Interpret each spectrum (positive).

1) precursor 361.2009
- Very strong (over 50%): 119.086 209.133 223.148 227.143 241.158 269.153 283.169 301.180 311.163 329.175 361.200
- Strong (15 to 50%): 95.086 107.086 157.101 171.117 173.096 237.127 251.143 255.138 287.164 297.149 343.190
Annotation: Peaks explained: 329.175 C20H25O4+, 301.180 C19H25O3+, 283.169 C19H23O2+, 269.153 C18H21O2+, 241.158 C17H21O+, 209.133 C16H17+. Ion formula C21H29O5+; adduct and structure open. (p = 1.00). Eluted at 10.2 min.

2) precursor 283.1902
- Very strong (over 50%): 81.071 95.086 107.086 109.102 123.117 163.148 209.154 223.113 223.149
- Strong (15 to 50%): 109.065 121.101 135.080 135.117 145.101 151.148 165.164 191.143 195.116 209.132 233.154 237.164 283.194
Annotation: Ion formula C16H27O4+; adduct and structure open. This ion alone may not settle the call. (p = 0.98). Eluted at 10.2 min.

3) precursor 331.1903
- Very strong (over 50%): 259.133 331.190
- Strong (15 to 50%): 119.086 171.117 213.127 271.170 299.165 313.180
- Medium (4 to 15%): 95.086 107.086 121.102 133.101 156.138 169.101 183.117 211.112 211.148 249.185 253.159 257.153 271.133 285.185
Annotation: Assigned ions: 299.165 C19H23O3+, 271.170 C18H23O2+, 259.133 C16H19O3+, 213.127 C15H17O+. Ion formula C20H27O4+; adduct and structure open. (p = 1.00). Eluted at 10.2 min.

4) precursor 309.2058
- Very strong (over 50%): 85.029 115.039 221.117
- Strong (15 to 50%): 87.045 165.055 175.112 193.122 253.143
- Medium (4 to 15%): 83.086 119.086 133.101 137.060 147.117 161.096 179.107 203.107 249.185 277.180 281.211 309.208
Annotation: Main product ions: 221.117 C13H17O3+, 175.112 C12H15O+, 115.039 C5H7O3+, 85.029 C4H5O2+. Ion C18H29O4+, likely [M+H]+ of C18H28O4; structure open. (p = 0.83). Eluted at 10.3 min.

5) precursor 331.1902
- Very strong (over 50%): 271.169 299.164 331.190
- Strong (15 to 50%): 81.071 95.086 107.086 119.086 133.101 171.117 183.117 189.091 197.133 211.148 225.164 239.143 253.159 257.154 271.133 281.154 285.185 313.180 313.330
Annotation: Peaks explained: 299.164 C19H23O3+, 271.169 C18H23O2+. Ion formula C20H27O4+; adduct and structure open. (p = 1.00). Eluted at 10.3 min.

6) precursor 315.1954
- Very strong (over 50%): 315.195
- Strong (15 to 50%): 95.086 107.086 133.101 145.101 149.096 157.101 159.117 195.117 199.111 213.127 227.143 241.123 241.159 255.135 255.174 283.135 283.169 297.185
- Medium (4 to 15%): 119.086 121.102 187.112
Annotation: Fragment formulas: 297.185 C20H25O2+, 283.169 C19H23O2+, 149.096 C10H13O+. Ion formula C20H27O3+; adduct and structure open. (p = 1.00). Eluted at 10.3 min.

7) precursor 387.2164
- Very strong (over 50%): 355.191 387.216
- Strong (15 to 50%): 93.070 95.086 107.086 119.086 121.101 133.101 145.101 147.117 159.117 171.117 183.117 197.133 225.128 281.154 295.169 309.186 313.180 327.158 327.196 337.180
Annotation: Fragment formulas: 355.191 C22H27O4+, 327.196 C21H27O3+, 145.101 C11H13+, 133.101 C10H13+, 119.086 C9H11+, 107.086 C8H11+. Ion formula C23H31O5+; adduct and structure open. (p = 1.00). Eluted at 10.3 min.

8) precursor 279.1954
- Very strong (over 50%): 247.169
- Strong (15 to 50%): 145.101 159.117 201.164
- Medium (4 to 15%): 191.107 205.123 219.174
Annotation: Main product ions: 247.169 C16H23O2+, 205.123 C13H17O2+, 201.164 C15H21+, 191.107 C12H15O2+, 159.117 C12H15+, 145.101 C11H13+. Ion formula C17H27O3+; adduct and structure open. (p = 1.00). Eluted at 10.3 min.

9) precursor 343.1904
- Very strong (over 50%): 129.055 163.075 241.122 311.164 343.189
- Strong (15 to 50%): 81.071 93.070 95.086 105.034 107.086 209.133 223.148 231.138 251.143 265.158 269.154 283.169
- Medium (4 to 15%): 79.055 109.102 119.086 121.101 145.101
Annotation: Fragments: 311.164 C20H23O3+, 241.122 C16H17O2+, 163.075 C10H11O2+, 129.055 C6H9O3+. Ion formula C21H27O4+; adduct and structure open. (p = 0.99). Eluted at 10.5 min.

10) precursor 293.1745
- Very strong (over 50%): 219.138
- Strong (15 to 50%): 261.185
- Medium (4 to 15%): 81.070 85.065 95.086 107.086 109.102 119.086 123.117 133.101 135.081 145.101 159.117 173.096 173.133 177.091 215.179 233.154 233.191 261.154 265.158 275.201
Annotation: Assigned ions: 219.138 C14H19O2+, 215.179 C16H23+, 177.091 C11H13O2+, 173.096 C12H13O+, 159.117 C12H15+, 85.065 C5H9O+. Ion formula C17H25O4+; adduct and structure open. (p = 1.00). Eluted at 10.5 min.

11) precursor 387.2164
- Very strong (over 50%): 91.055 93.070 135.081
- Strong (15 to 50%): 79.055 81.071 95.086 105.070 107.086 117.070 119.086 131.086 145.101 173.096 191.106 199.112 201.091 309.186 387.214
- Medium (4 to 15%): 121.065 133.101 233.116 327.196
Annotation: Ion formula C23H31O5+; adduct and structure open. (p = 1.00). Eluted at 10.6 min.

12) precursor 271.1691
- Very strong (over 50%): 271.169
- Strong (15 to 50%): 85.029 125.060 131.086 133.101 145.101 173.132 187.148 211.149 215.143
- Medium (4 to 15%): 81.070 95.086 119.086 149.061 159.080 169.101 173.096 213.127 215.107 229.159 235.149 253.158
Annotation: Ion formula C18H23O2+; adduct and structure open. (p = 0.99). Eluted at 10.7 min.

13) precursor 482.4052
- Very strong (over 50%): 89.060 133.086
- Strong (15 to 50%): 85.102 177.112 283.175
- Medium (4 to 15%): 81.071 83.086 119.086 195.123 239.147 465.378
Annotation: Fragment formulas: 465.378 C25H53O7+, 283.175 C12H27O7+, 85.102 C6H13+, 83.086 C6H11+. Ion C25H56NO7+, likely [M+NH4]+ of C25H52O7; structure open. Likely class: Organooxygen compounds. (p = 0.97). Eluted at 10.9 min.
Structure candidates for C25H52O7 [M+NH4]+, most likely first: 0.30 CCCCCCCCCCCCCOCCOCCOCCOCCOCCOCCO; 0.12 CC(C)CCCCCCCCCCOCCOCCOCCOCCOCCOCCO; 0.58 not listed

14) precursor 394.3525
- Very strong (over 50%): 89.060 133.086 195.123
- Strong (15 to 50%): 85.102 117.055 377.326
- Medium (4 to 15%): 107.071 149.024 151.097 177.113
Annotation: Fragment formulas: 377.326 C21H45O5+, 195.123 C8H19O5+, 151.097 C6H15O4+, 117.055 C5H9O3+, 107.071 C4H11O3+, 85.102 C6H13+. Ion C21H48NO5+, likely [M+NH4]+ of C21H44O5; structure open. Likely class: Organooxygen compounds. (p = 0.95). Eluted at 11.0 min.
Structure candidates for C21H44O5 [M+NH4]+, most likely first: 0.13 2-[2-[2-(2-tridecoxyethoxy)ethoxy]ethoxy]ethanol, CCCCCCCCCCCCCOCCOCCOCCOCCO; 0.06 2-[2-[2-(2-tridecan-7-yloxyethoxy)ethoxy]ethoxy]ethanol, CCCCCCC(CCCCCC)OCCOCCOCCOCCO; 0.04 CCCCCCCCCCCC(C)OCCOCCOCCOCCO (in silico); 0.77 not listed

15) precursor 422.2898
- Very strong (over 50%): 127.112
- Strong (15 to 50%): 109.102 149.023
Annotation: Peaks explained: 149.023 C8H5O3+, 127.112 C8H15O+, 109.102 C8H13+. Best ion formula, uncertain: C24H40NO5+. (p = 0.86). Eluted at 11.0 min.

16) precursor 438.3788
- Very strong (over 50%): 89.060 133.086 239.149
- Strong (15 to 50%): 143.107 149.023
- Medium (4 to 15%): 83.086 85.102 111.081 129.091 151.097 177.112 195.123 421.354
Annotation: Ion C23H52NO6+, likely [M+NH4]+ of C23H48O6; structure open. (p = 0.98). Eluted at 11.0 min.
Structure candidates for C23H48O6 [M+NH4]+, most likely first: 0.27 2-[2-[2-[2-(2-tridecoxyethoxy)ethoxy]ethoxy]ethoxy]ethanol, CCCCCCCCCCCCCOCCOCCOCCOCCOCCO; 0.73 not listed

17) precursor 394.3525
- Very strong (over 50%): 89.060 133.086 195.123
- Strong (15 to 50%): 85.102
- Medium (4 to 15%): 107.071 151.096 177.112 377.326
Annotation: Assigned ions: 377.326 C21H45O5+, 195.123 C8H19O5+, 85.102 C6H13+. Ion C21H48NO5+, likely [M+NH4]+ of C21H44O5; structure open. Likely class: Organooxygen compounds. (p = 0.97). Eluted at 11.1 min.
Structure candidates for C21H44O5 [M+NH4]+, most likely first: 0.13 2-[2-[2-(2-tridecoxyethoxy)ethoxy]ethoxy]ethanol, CCCCCCCCCCCCCOCCOCCOCCOCCO; 0.06 2-[2-[2-(2-tridecan-7-yloxyethoxy)ethoxy]ethoxy]ethanol, CCCCCCC(CCCCCC)OCCOCCOCCOCCO; 0.04 CCCCCCCCCCCC(C)OCCOCCOCCOCCO (in silico); 0.77 not listed

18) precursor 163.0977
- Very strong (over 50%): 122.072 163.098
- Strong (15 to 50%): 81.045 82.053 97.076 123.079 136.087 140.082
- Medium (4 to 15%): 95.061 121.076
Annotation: Peaks explained: 136.087 C7H10N3+, 122.072 C6H8N3+, 121.076 C7H9N2+, 97.076 C5H9N2+, 95.061 C5H7N2+, 81.045 C4H5N2+. Ion formula C8H11N4+; adduct and structure open. (p = 1.00). Eluted at 11.1 min.

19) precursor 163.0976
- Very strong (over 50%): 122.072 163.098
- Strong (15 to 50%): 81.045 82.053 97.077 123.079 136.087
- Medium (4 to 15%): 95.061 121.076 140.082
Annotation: Fragments: 136.087 C7H10N3+, 122.072 C6H8N3+, 121.076 C7H9N2+, 97.077 C5H9N2+, 95.061 C5H7N2+, 81.045 C4H5N2+. Ion formula C8H11N4+; adduct and structure open. (p = 1.00). Eluted at 11.2 min.

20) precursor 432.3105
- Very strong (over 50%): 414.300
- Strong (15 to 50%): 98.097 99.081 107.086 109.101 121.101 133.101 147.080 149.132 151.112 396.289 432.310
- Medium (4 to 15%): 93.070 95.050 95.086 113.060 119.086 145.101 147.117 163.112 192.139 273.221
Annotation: Main product ions: 414.300 C26H40NO3+, 396.289 C26H38NO2+, 149.132 C11H17+. Ion formula C26H42NO4+; adduct and structure open. (p = 1.00). Eluted at 11.4 min.

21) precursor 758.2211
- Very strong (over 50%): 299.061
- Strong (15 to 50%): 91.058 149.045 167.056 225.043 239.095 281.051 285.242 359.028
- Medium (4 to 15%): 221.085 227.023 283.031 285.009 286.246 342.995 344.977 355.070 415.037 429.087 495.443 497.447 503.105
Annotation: No annotation. Eluted at 11.7 min.

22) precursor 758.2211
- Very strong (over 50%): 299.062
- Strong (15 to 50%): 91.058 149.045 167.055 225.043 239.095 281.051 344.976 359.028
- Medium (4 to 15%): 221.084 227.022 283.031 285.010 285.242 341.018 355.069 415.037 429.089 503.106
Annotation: No annotation. Eluted at 11.8 min.

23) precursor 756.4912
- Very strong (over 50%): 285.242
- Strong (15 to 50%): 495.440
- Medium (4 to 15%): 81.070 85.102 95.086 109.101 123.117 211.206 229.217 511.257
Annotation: Fragment formulas: 511.257 C23H43O10S+, 495.440 C31H59O4+, 285.242 C17H33O3+, 211.206 C14H27O+, 109.101 C8H13+, 95.086 C7H11+. Level 3: SQDG 14:0_14:0 | C37H70O12S | [M+NH4]+. Eluted at 11.9 min.

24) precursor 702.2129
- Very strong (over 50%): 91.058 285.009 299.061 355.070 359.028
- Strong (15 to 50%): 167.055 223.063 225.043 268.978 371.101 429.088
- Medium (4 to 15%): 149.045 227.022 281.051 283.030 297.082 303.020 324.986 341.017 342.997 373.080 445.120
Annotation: Unassigned. Eluted at 11.9 min.

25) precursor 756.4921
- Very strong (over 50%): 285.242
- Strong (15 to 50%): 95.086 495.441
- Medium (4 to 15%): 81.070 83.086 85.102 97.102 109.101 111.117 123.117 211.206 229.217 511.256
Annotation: Fragment formulas: 495.441 C31H59O4+, 285.242 C17H33O3+, 211.206 C14H27O+, 109.101 C8H13+, 95.086 C7H11+, 81.070 C6H9+. Level 3: SQDG 14:0_14:0 | C37H70O12S | [M+NH4]+. Eluted at 12.0 min.

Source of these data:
Source given for the study: environmental samples
Acquired on: Q Exactive
Study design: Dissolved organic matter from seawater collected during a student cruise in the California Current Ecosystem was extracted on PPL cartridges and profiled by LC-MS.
Preparation in this study: Seawater dissolved organic matter extracted by solid-phase extraction on PPL cartridges; analysed by LC-MS on a Q Exactive.
Extract: solid-phase extraction, PPL cartridge
Setting: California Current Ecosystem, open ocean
Material: seawater dissolved organic matter
Study: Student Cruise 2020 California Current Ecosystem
